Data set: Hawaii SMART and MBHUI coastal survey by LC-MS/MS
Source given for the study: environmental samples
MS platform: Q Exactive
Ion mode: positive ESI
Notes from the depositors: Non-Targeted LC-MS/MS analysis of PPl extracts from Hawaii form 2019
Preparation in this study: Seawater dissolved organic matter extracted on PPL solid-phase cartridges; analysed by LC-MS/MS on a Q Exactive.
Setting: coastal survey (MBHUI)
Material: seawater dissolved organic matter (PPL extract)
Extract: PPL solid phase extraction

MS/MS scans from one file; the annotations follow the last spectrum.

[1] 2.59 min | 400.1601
187.1107 20
201.0912 21 C13H13O2+
229.1232 20 C15H17O2+
255.1018 30 C16H15O3+
273.1121 37 C16H17O4+
291.0859 26
291.1225 22 C16H19O5+
301.1069 45 C17H17O5+ (loss of CH9NO4)
319.0822 27 C16H15O7+ (loss of C2H11NO2)
319.1178 77 C17H19O6+ (loss of CH7NO3)
329.1022 28 C18H17O6+ (loss of H9NO3)
336.1069 31
337.0917 43 C16H17O8+ (loss of C2H9NO)
337.1297 36 C17H21O7+ (loss of CH5NO2)
347.0753 29
347.1128 65 C18H19O7+ (loss of 2 H2O + NH3)
365.0861 43
365.1238 100 C18H21O8+ (loss of H2O + NH3)
382.1085 22
383.0966 28
383.1381 52
400.1560 36
[2] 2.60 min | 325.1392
124.0760 15 C7H10NO+
136.0756 13 C8H10NO+
140.0707 8 C7H10NO2+
145.1013 9 C11H13+
161.0959 9 C11H13O+
173.0960 16 C12H13O+
191.1066 9 C12H15O2+
201.0904 8
215.1057 11
218.1176 12 C13H16NO2+
243.1014 11
244.0960 9
261.1215 14
262.1071 19 C14H16NO4+ (loss of CH5NO2)
279.1333 23
280.1177 12
289.1147 15
290.1021 13 C15H16NO5+ (loss of H2O + NH3)
307.0896 11
307.1287 65 C15H19N2O5+ (loss of H2O)
308.1122 24
325.1400 100 C15H21N2O6+ (precursor)
[3] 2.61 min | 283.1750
87.0447 3 C4H7O2+
89.0603 100 C4H9O2+ (*CCOCCO)
133.0860 45 C6H13O3+ (*CCOCCOCCO)
177.1125 8 C8H17O4+ (*CCOCCOCCOCCO)
265.1176 4
266.1022 2
[4] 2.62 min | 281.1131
88.0399 18 C3H6NO2+
91.0548 6 C7H7+ benzyl/tropylium
120.0810 100 C8H10N+ phenylalanine immonium
124.0757 4
130.0654 5 C9H8N+
131.0493 4 C9H7O+
147.0918 6 C9H11N2+
166.0863 56 C9H12NO2+ (*NC(Cc1ccccc1)C(=O)O)
172.0757 5 C11H10NO+
175.0871 19 C10H11N2O+
190.0863 4 C11H12NO2+ (loss of C2H5NO3)
200.0707 23 C12H10NO2+ (loss of CH7NO3)
217.0975 5 C12H13N2O2+ (loss of CH2O2 + H2O)
218.0812 6 C12H12NO3+ (loss of CH5NO2)
221.0929 9 C11H13N2O3+ (*C(N)C(=O)NC(Cc1ccccc1)C(=O)O)
235.1082 31 C12H15N2O3+ (loss of CH2O2)
245.1307 5
246.0762 12 C13H12NO4+ (loss of H2O + NH3)
263.1032 11 C13H15N2O4+ (loss of H2O)
263.1393 17
264.1237 4
281.1141 23 C13H17N2O5+ (precursor)
[5] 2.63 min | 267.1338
84.0450 5 C4H6NO+
89.0603 4
91.0547 4
99.0444 5 C5H7O2+
101.0714 5 C4H9N2O+
107.0861 3
120.0810 79 C8H10N+
124.0760 3
131.0493 3
161.0958 3
166.0863 100 C9H12NO2+
176.1074 3
203.1209 4
204.1018 4 C12H14NO2+ (loss of CH5NO2)
221.1290 23 C12H17N2O2+ (loss of CH2O2)
222.1128 4
231.1154 4
232.0971 3
235.1074 4 C12H15N2O3+ (loss of CH4O)
249.1238 28 C13H17N2O3+ (loss of H2O)
250.1072 9 C13H16NO4+ (loss of NH3)
267.1340 70 C13H19N2O4+ (precursor)
[6] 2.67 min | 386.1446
187.1118 17 C13H15O+
213.0910 21 C14H13O2+
215.1076 18 C14H15O2+
231.1016 20 C14H15O3+
243.1024 18 C15H15O3+
245.0801 22
259.0972 28 C15H15O4+
261.1118 20
277.1082 22 C15H17O5+
287.0920 42 C16H15O5+ (loss of CH9NO4)
287.1278 29
305.1026 57 C16H17O6+ (loss of CH7NO3)
305.1393 25
315.1233 18
323.1135 48 C16H19O7+ (loss of CH5NO2)
333.0977 59 C17H17O7+ (loss of 2 H2O + NH3)
333.1339 37
350.1258 21
351.1085 100 C17H19O8+ (loss of H2O + NH3)
351.1451 40
368.1334 30
369.1179 56 C17H21O9+ (loss of NH3)
[7] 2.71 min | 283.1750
87.0446 2 C4H7O2+
89.0602 100 C4H9O2+ (*CCOCCO)
133.0860 45 C6H13O3+ (*CCOCCOCCO)
177.1123 7 C8H17O4+ (*CCOCCOCCOCCO)
239.1495 2 C10H23O6+ (loss of C2H4O)
265.1178 2
283.1712 11
[8] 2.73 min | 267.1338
89.0602 4 C4H9O2+
91.0549 4 C7H7+
99.0445 9 C5H7O2+
117.0548 5 C5H9O3+
120.0810 63 C8H10N+
124.0758 4 C7H10NO+
133.1013 4 C10H13+
135.0807 4 C9H11O+
147.0808 4 C10H11O+
161.0953 5
166.0862 82 C9H12NO2+
175.0748 5
176.1065 5 C11H14NO+ (loss of C2H5NO3)
180.1029 4 C10H14NO2+ (loss of C3H5NO2)
203.1216 7
204.1023 6 C12H14NO2+ (loss of CH5NO2)
221.1292 21 C12H17N2O2+ (loss of CH2O2)
222.1126 7 C12H16NO3+ (loss of CH3NO)
231.1150 14
249.1239 41 C13H17N2O3+ (loss of H2O)
250.1070 13
267.1346 100 C13H19N2O4+ (precursor)
[9] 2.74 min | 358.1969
84.0450 31 C4H6NO+
86.0970 95 C5H12N+
89.0603 22 C4H9O2+
103.0395 23 C4H7O3+
116.0711 27 C5H10NO2+
132.1020 100 C6H14NO2+
133.0860 14 C6H13O3+
181.0972 93 C9H13N2O2+
195.1232 12 C8H19O5+
209.0922 77 C10H13N2O3+
213.1235 10 C10H17N2O3+
215.1388 17 C10H19N2O3+
229.1547 22 C11H21N2O3+
231.1017 11 C14H15O3+
245.1144 15 C10H17N2O5+
259.0974 14
277.1076 24
295.1187 13
305.1024 22
323.0766 11
323.1133 30
341.1240 18
[10] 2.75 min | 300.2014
86.0970 2
87.0446 2
89.0602 100 C4H9O2+ (*CCOCCO)
133.0860 61 C6H13O3+ (*CCOCCOCCO)
141.1021 2
177.1121 16
195.1227 4
229.1546 4
239.1487 4
283.1750 43 C12H27O7+ (loss of NH3)
[11] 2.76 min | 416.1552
89.0602 32 C4H9O2+
133.0862 25 C6H13O3+
201.0911 20 C13H13O2+
215.1066 19 C14H15O2+
229.0856 26
245.1183 19 C15H17O3+
261.1117 19
271.0968 24 C16H15O4+
289.1071 32 C16H17O5+
299.0917 22 C17H15O5+
307.1178 21 C16H19O6+
317.1017 56 C17H17O6+ (loss of CH9NO4)
317.1383 27
335.0745 21
335.1125 77 C17H19O7+ (loss of CH7NO3)
345.0966 39
345.1335 20
353.1231 36 C17H21O8+ (loss of CH5NO2)
363.1072 82 C18H19O8+ (loss of 2 H2O + NH3)
363.1453 29
381.1179 100 C18H21O9+ (loss of H2O + NH3)
399.1299 44 C18H23O10+ (loss of NH3)
[12] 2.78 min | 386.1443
189.0906 22 C12H13O2+
203.1067 21 C13H15O2+
215.1061 24
231.1018 19 C14H15O3+
243.1016 23 C15H15O3+
259.0960 34
261.1129 19 C15H17O4+
287.0921 36 C16H15O5+ (loss of CH9NO4)
287.1285 31
305.1027 71 C16H17O6+ (loss of CH7NO3)
305.1388 30
315.0865 21 C17H15O6+ (loss of H9NO3)
315.1231 25
323.1133 45 C16H19O7+ (loss of CH5NO2)
333.0969 59 C17H17O7+ (loss of 2 H2O + NH3)
333.1335 35
350.1259 18
351.1077 100 C17H19O8+ (loss of H2O + NH3)
351.1446 45
368.1362 32 C17H22NO8+ (loss of H2O)
369.1162 67
386.1438 21 C17H24NO9+ (precursor)
[13] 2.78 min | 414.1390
259.0974 26 C15H15O4+
269.1171 24 C17H17O3+
273.1131 25 C16H17O4+
287.0968 29
287.1281 28 C17H19O4+
297.1121 29
305.1024 28 C16H17O6+
315.0865 32 C17H15O6+ (loss of CH9NO4)
315.1230 45
333.0970 61 C17H17O7+ (loss of CH7NO3)
333.1337 45
343.0814 22 C18H15O7+ (loss of H9NO3)
343.1178 31
351.1078 50 C17H19O8+ (loss of CH5NO2)
361.0913 50
361.1291 66
378.1207 26
379.1024 100 C18H19O9+ (loss of H2O + NH3)
379.1411 77
396.1308 23 C18H22NO9+ (loss of H2O)
397.1060 49
397.1520 30
[14] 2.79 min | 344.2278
86.0971 2
87.0446 3
89.0603 100 C4H9O2+ (*CCOCCO)
116.0708 6
133.0860 70 C6H13O3+ (*CCOCCOCCO)
177.1122 14 C8H17O4+ (*CCOCCOCCOCCO)
201.1235 4
221.1377 2
239.1492 3
263.0902 2
281.1016 3
283.1750 4
291.0858 2
309.0960 3
327.1093 3
327.2013 31 C14H31O8+ (loss of NH3)
[15] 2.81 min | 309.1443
98.0607 6 C5H8NO+
116.0709 11 C5H10NO2+
120.0810 65 C8H10N+
124.0760 7 C7H10NO+
161.0959 5 C11H13O+
162.0763 26 C6H12NO4+
175.0756 5 C11H11O2+
196.0635 6
245.1320 7
246.1126 8 C14H16NO3+ (loss of CH5NO2)
247.1451 7 C14H19N2O2+ (loss of CH2O3)
263.0961 5
263.1397 15 C14H19N2O3+ (loss of CH2O2)
264.1235 7 C14H18NO4+ (loss of CH3NO)
265.1552 6 C14H21N2O3+ (loss of CO2)
273.1219 7
274.1069 5
277.1180 7 C14H17N2O4+ (loss of CH4O)
291.0968 16
291.1332 40
292.1183 10 C15H18NO5+ (loss of NH3)
309.1446 100 C15H21N2O5+ (precursor)
[16] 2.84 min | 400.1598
86.0970 22
187.1100 20
201.0909 20 C13H13O2+
227.1071 20 C15H15O2+
231.1012 24
255.1017 24 C16H15O3+
273.1125 32 C16H17O4+
301.1071 54 C17H17O5+ (loss of CH9NO4)
319.0815 25 C16H15O7+ (loss of C2H11NO2)
319.1182 60 C17H19O6+ (loss of CH7NO3)
329.1026 29 C18H17O6+ (loss of H9NO3)
336.1110 19
337.0920 27 C16H17O8+ (loss of C2H9NO)
337.1292 41 C17H21O7+ (loss of CH5NO2)
347.0755 19
347.1128 73 C18H19O7+ (loss of 2 H2O + NH3)
347.1496 21
365.0859 36
365.1240 100 C18H21O8+ (loss of H2O + NH3)
383.0964 26
383.1365 46
400.1641 24 C18H26NO9+ (precursor)
[17] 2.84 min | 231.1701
83.0498 9 C5H7O+
86.0970 97 C5H12N+
95.0862 9 C7H11+
107.0861 11 C8H11+
111.0444 9 C6H7O2+
111.0806 7 C7H11O+
121.0652 12 C8H9O+
129.0698 9
132.1020 100 C6H14NO2+ (loss of C5H9NO)
143.0849 11
145.1010 8
157.1015 15
167.0706 12
173.0968 8
185.0962 19
185.1646 40 C10H21N2O+ (loss of CH2O2)
195.0654 11
196.1331 23 C11H18NO2+ (loss of H2O + NH3)
213.1088 8
213.1274 9
214.1436 39 C11H20NO3+ (loss of NH3)
231.1711 89 C11H23N2O3+ (precursor)
[18] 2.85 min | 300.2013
89.0602 100 C4H9O2+ (*CCOCCO)
107.0706 2
133.0860 60 C6H13O3+ (*CCOCCOCCO)
177.1121 16
195.1227 4
239.1487 3
283.1749 42 C12H27O7+ (loss of NH3)
[19] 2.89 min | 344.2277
87.0446 3
89.0602 100 C4H9O2+ (*CCOCCO)
116.0709 5
133.0860 70 C6H13O3+ (*CCOCCOCCO)
177.1122 15 C8H17O4+ (*CCOCCOCCOCCO)
201.1234 3
239.1487 4
283.1750 3
309.0970 3
327.2012 29 C14H31O8+ (loss of NH3)
[20] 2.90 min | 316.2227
86.0970 100 C5H12N+
87.0446 6 C4H7O2+
87.0559 2
102.0918 2
116.0709 35 C5H10NO2+
157.0973 4
171.1491 14 C9H19N2O+
173.1285 25 C8H17N2O2+
185.0927 3
199.1441 6 C10H19N2O2+
199.1806 46 C11H23N2O+
201.1235 3
203.1390 8 C9H19N2O3+
217.0862 2
227.1755 12 C12H23N2O2+ (loss of C3H7NO2)
229.1549 4 C11H21N2O3+ (loss of C4H9NO)
235.0961 3
253.1044 2
263.0906 3
270.1457 5
281.1021 5
299.1120 3
[21] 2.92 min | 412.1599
130.1592 22
215.1068 24 C14H15O2+
239.1064 23 C16H15O2+
241.1225 26 C16H17O2+
313.1072 28 C18H17O5+ (loss of CH9NO4)
331.1185 54 C18H19O6+ (loss of CH7NO3)
348.1089 23 C17H18NO7+ (loss of C2H8O2)
348.1462 24 C18H22NO6+ (loss of CH2O2 + H2O)
349.0918 21 C17H17O8+ (loss of C2H9NO)
349.1301 45 C18H21O7+ (loss of CH5NO2)
359.1129 61 C19H19O7+ (loss of 2 H2O + NH3)
359.1505 24
366.1208 21
376.1010 20
376.1397 26 C19H22NO7+ (loss of 2 H2O)
377.0786 34
377.1248 100 C19H21O8+ (loss of H2O + NH3)
394.1145 31
394.1541 39
395.0967 22
395.1386 75
412.1542 40
[22] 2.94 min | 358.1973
84.0449 31 C4H6NO+
86.0970 100 C5H12N+
87.0447 18 C4H7O2+
89.0603 32 C4H9O2+
103.0394 42 C4H7O3+
116.0710 31 C5H10NO2+
132.1020 94 C6H14NO2+
133.0860 26 C6H13O3+
181.0972 94 C9H13N2O2+
183.1127 15 C9H15N2O2+
197.1287 14 C10H17N2O2+
209.0923 76 C10H13N2O3+
215.1390 17 C10H19N2O3+
229.1547 22 C11H21N2O3+
231.1016 13 C14H15O3+
259.0966 16
277.1070 30
295.1176 19
305.1022 26
323.1116 42
341.1235 30
358.2027 35
[23] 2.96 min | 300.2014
86.0971 4
89.0603 100 C4H9O2+ (*CCOCCO)
116.0710 5
133.0861 61 C6H13O3+ (*CCOCCOCCO)
141.1022 4
157.1337 2
169.0971 3
177.1123 16
187.1075 3
195.1229 4
229.1544 2
239.1492 4
268.1539 2
283.1751 44 C12H27O7+ (loss of NH3)
[24] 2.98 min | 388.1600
86.0970 2
87.0446 5 C4H7O2+
89.0603 100 C4H9O2+
133.0861 70 C6H13O3+
177.1122 17 C8H17O4+
215.1066 2
247.0965 2
261.1121 3
271.0970 2
283.1753 3
289.1070 5 C16H17O5+ (loss of CH9NO4)
307.0809 2
307.1173 6
317.1015 2
325.0908 3
325.1288 3
327.2023 3
335.1123 7 C17H19O7+ (loss of 2 H2O + NH3)
353.0855 3
353.1229 8 C17H21O8+ (loss of H2O + NH3)
371.1342 3
371.2276 22
[25] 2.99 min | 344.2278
87.0446 3
89.0603 100 C4H9O2+ (*CCOCCO)
116.0710 4
133.0860 74 C6H13O3+ (*CCOCCOCCO)
177.1122 15 C8H17O4+ (*CCOCCOCCOCCO)
201.1235 2
221.1376 2
239.1490 4
283.1754 3
327.2013 30 C14H31O8+ (loss of NH3)

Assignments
1 (400.1601): The ion is C18H26NO9+.
2 (325.1392): The ion is C15H21N2O6+.
3 (283.1750): Neutral formula C12H26O7 ([M+H]+); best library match Hexaethylene glycol, SMILES OCCOCCOCCOCCOCCOCCO. Belongs to Organic oxygen compounds / Organooxygen compounds.
4 (281.1131): Putatively Asp-Phe (C13H16N2O5, [M+H]+): NC(CC(=O)O)C(=O)NC(Cc1ccccc1)C(=O)O
5 (267.1338): Ion C13H19N2O4+, likely [M+H]+ of C13H18N2O4; structure open. Likely class: Carboxylic acids and derivatives.
6 (386.1446): Ion C17H24NO9+, likely [M+NH4]+ of C17H20O9; structure open.
7 (283.1750): Level 2: Hexaethylene glycol | C12H26O7 | [M+H]+ | OCCOCCOCCOCCOCCOCCO Possibly an in-source product of 10.
8 (267.1338): Ion C13H19N2O4+, likely [M+H]+ of C13H18N2O4; structure open. Likely class: Carboxylic acids and derivatives.
9 (358.1969): Ion C16H28N3O6+, likely [M+H]+ of C16H27N3O6; structure open.
10 (300.2014): C12H26O7, seen as [M+NH4]+; assigned to Hexaethylene glycol, OCCOCCOCCOCCOCCOCCO. Likely class: Organooxygen compounds.
Ranked candidates for C12H26O7 [M+NH4]+: Hexaethylene glycol, OCCOCCOCCOCCOCCOCCO (0.95); other (0.05)
11 (416.1552): Ion C18H26NO10+, likely [M+NH4]+ of C18H22O10; structure open.
12 (386.1443): The ion is C17H24NO9+.
13 (414.1390): The ion is C18H24NO10+.
14 (344.2278): C14H30O8, seen as [M+NH4]+; assigned to heptaethylene glycol, OCCOCCOCCOCCOCCOCCOCCO. Likely class: Organooxygen compounds.
Ranked candidates for C14H30O8 [M+NH4]+: heptaethylene glycol, OCCOCCOCCOCCOCCOCCOCCO (0.94); other (0.06)
15 (309.1443): Ion C15H21N2O5+, likely [M+H]+ of C15H20N2O5; structure open. Likely class: Carboxylic acids and derivatives.
16 (400.1598): The ion is C18H26NO9+.
17 (231.1701): Ion C11H23N2O3+, likely [M+H]+ of C11H22N2O3; structure open. Likely class: Carboxylic acids and derivatives.
18 (300.2013): C12H26O7, seen as [M+NH4]+; assigned to Hexaethylene glycol, OCCOCCOCCOCCOCCOCCO.
Ranked candidates for C12H26O7 [M+NH4]+: Hexaethylene glycol, OCCOCCOCCOCCOCCOCCO (0.95); other (0.05)
19 (344.2277): C14H30O8, seen as [M+NH4]+; assigned to heptaethylene glycol, OCCOCCOCCOCCOCCOCCOCCO. Likely class: Organooxygen compounds.
Ranked candidates for C14H30O8 [M+NH4]+: heptaethylene glycol, OCCOCCOCCOCCOCCOCCOCCO (0.95); other (0.05)
20 (316.2227): Ion C15H30N3O4+, likely [M+H]+ of C15H29N3O4; structure open.
Ranked candidates for C15H29N3O4 [M+H]+: Leu-Leu-Ala, CC(C)CC(N)C(=O)NC(CC(C)C)C(=O)NC(C)C(=O)O (0.13); Leu-Ile-Ala, CCC(C)C(NC(=O)C(N)CC(C)C)C(=O)NC(C)C(=O)O (0.06); Ile-Leu-Ala, CCC(C)C(N)C(=O)NC(CC(C)C)C(=O)NC(C)C(=O)O (0.05); Ile-Ile-Ala, CCC(C)C(N)C(=O)NC(C(=O)NC(C)C(=O)O)C(C)CC (0.04); other (0.72)
21 (412.1599): The ion is C19H26NO9+.
22 (358.1973): Ion C16H28N3O6+, likely [M+H]+ of C16H27N3O6; structure open.
23 (300.2014): C12H26O7, seen as [M+NH4]+; assigned to Hexaethylene glycol, OCCOCCOCCOCCOCCOCCO. Likely class: Organooxygen compounds.
Ranked candidates for C12H26O7 [M+NH4]+: Hexaethylene glycol, OCCOCCOCCOCCOCCOCCO (0.94); other (0.06)
24 (388.1600): Ion C17H26NO9+, likely [M+NH4]+ of C17H22O9; structure open.
25 (344.2278): C14H30O8, seen as [M+NH4]+; assigned to heptaethylene glycol, OCCOCCOCCOCCOCCOCCOCCO. Likely class: Organooxygen compounds.
Ranked candidates for C14H30O8 [M+NH4]+: heptaethylene glycol, OCCOCCOCCOCCOCCOCCOCCO (0.96); other (0.04)
